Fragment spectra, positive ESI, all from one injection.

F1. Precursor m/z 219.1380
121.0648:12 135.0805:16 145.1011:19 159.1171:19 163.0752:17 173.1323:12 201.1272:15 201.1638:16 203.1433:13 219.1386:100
Composition C14H19O2+; not identified further. Elutes at 10.2 min.
Annotated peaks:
  219.1386 = precursor
  201.1272 = C14H17O+ (loss of H2O)
  173.1323 = C13H17+ (loss of CH2O2)
  163.0752 = C10H11O2+ (loss of C4H8)
  159.1171 = C12H15+ (loss of C2H4O2)
  145.1011 = C11H13+ (loss of C3H6O2)
  135.0805 = C9H11O+ (loss of C5H8O)
  121.0648 = C8H9O+ (loss of C6H10O)

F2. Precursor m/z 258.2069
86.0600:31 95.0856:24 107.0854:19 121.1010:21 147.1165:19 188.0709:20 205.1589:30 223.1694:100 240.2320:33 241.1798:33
Composition C14H28NO3+; not identified further. Elutes at 10.2 min.
Annotated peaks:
  241.1798 = C14H25O3+ (loss of NH3)
  223.1694 = C14H23O2+ (loss of H2O + NH3)
  205.1589 = C14H21O+ (loss of 2 H2O + NH3)
  147.1165 = C11H15+ (loss of C3H13NO3)
  121.1010 = C9H13+ (loss of C5H15NO3)
  107.0854 = C8H11+ (loss of C6H17NO3)
  95.0856 = C7H11+ (loss of C7H17NO3)

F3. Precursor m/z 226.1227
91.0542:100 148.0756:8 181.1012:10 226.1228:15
Composition C15H16NO+; not identified further. Elutes at 10.2 min.
Annotated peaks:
  226.1228 = precursor
  181.1012 = C14H13+ (loss of CH3NO)
  148.0756 = C9H10NO+ (loss of C6H6)
  91.0542 = C7H7+ (loss of C8H9NO)

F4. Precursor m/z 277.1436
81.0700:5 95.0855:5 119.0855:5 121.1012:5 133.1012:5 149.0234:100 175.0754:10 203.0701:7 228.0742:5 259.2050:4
Composition C16H21O4+; not identified further. Elutes at 10.3 min.
Annotated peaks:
  203.0701 = C12H11O3+ (loss of C4H10O)
  175.0754 = C11H11O2+ (loss of C5H10O2)
  149.0234 = C8H5O3+ (loss of C8H16O)
  133.1012 = C10H13+ (loss of C6H8O4)
  121.1012 = C9H13+ (loss of C7H8O4)
  119.0855 = C9H11+ (loss of C7H10O4)
  95.0855 = C7H11+ (loss of C9H10O4)
  81.0700 = C6H9+ (loss of C10H12O4)

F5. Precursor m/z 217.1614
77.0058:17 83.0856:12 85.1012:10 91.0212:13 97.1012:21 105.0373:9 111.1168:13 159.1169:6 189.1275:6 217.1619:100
C12H25OS+; most likely C12H24OS as [M+H]+. No structure assigned. Elutes at 10.3 min.
Annotated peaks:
  217.1619 = precursor
  111.1168 = C8H15+ (loss of C4H10OS)
  105.0373 = C4H9OS+ (loss of C8H16)
  97.1012 = C7H13+ (loss of C5H12OS)
  91.0212 = C3H7OS+ (loss of C9H18)
  85.1012 = C6H13+ (loss of C6H12OS)
  83.0856 = C6H11+ (loss of C6H14OS)
  77.0058 = C2H5OS+ (loss of C10H20)

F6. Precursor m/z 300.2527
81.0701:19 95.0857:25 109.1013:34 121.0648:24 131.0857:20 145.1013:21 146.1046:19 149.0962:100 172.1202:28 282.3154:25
Composition C17H34NO3+; not identified further. Elutes at 10.3 min.
Annotated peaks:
  149.0962 = C10H13O+ (loss of C7H21NO2)
  145.1013 = C11H13+ (loss of C6H21NO3)
  131.0857 = C10H11+ (loss of C7H23NO3)
  121.0648 = C8H9O+ (loss of C9H25NO2)
  109.1013 = C8H13+ (loss of C9H21NO3)
  95.0857 = C7H11+
  81.0701 = C6H9+

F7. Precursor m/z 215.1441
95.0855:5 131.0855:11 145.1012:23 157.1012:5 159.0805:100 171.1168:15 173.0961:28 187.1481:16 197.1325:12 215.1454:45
Composition C15H19O+; not identified further. Elutes at 10.4 min.
Annotated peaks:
  215.1454 = precursor
  197.1325 = C15H17+ (loss of H2O)
  187.1481 = C14H19+ (loss of CO)
  173.0961 = C12H13O+ (loss of C3H6)
  171.1168 = C13H15+ (loss of C2H4O)
  159.0805 = C11H11O+ (loss of C4H8)
  157.1012 = C12H13+ (loss of C3H6O)
  145.1012 = C11H13+ (loss of C4H6O)
  131.0855 = C10H11+ (loss of C5H8O)
  95.0855 = C7H11+ (loss of C8H8O)

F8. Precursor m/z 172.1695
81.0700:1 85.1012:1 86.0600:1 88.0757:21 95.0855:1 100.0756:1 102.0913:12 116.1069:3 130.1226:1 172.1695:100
Composition C10H22NO+; not identified further. Elutes at 10.4 min.
Annotated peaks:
  172.1695 = precursor
  116.1069 = C6H14NO+ (loss of C4H8)
  102.0913 = C5H12NO+ (loss of C5H10)
  100.0756 = C5H10NO+ (loss of C5H12)
  88.0757 = C4H10NO+ (loss of C6H12)
  85.1012 = C6H13+ (loss of C4H9NO)

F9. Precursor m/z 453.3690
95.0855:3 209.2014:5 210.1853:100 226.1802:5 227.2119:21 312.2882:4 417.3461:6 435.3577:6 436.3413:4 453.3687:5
Ion formula probably C26H49N2O4+. Elutes at 10.4 min.
Annotated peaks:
  453.3687 = precursor
  435.3577 = C26H47N2O3+ (loss of H2O)
  417.3461 = C26H45N2O2+ (loss of 2 H2O)
  227.2119 = C13H27N2O+
  226.1802 = C13H24NO2+
  210.1853 = C13H24NO+
  209.2014 = C13H25N2+

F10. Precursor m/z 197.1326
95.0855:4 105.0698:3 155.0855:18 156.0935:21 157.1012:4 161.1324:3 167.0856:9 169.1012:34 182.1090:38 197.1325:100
Composition C15H17+; not identified further. Elutes at 10.4 min.
Annotated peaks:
  197.1325 = precursor
  182.1090 = C14H14+•
  169.1012 = C13H13+ (loss of C2H4)
  167.0856 = C13H11+ (loss of C2H6)
  157.1012 = C12H13+ (loss of C3H4)
  156.0935 = C12H12+•
  155.0855 = C12H11+ (loss of C3H6)
  105.0698 = C8H9+ (loss of C7H8)
  95.0855 = C7H11+ (loss of C8H6)

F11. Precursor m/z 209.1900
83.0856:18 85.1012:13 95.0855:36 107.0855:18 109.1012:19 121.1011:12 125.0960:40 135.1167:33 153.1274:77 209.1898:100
Composition C14H25O+; not identified further. Elutes at 10.4 min.
Annotated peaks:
  209.1898 = precursor
  153.1274 = C10H17O+ (loss of C4H8)
  135.1167 = C10H15+ (loss of C4H10O)
  125.0960 = C8H13O+ (loss of C6H12)
  121.1011 = C9H13+ (loss of C5H12O)
  109.1012 = C8H13+ (loss of C6H12O)
  107.0855 = C8H11+ (loss of C6H14O)
  95.0855 = C7H11+ (loss of C7H14O)
  85.1012 = C6H13+ (loss of C8H12O)
  83.0856 = C6H11+ (loss of C8H14O)
Ranked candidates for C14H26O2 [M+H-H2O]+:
  2,4,7,9-Tetramethyl-5-decyne-4,7-diol, CC(C)CC(C)(O)C#CC(C)(O)CC(C)C, p=30%
  not listed, p=70%

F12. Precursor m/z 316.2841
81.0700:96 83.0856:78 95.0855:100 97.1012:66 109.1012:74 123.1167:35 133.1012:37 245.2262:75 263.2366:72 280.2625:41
Composition C18H38NO3+; not identified further. Elutes at 10.4 min.
Annotated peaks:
  280.2625 = C18H34NO+ (loss of 2 H2O)
  263.2366 = C18H31O+ (loss of 2 H2O + NH3)
  245.2262 = C18H29+ (loss of H9NO3)
  133.1012 = C10H13+ (loss of C8H25NO3)
  123.1167 = C9H15+ (loss of C9H23NO3)
  109.1012 = C8H13+
  97.1012 = C7H13+
  95.0855 = C7H11+
  83.0856 = C6H11+
  81.0700 = C6H9+
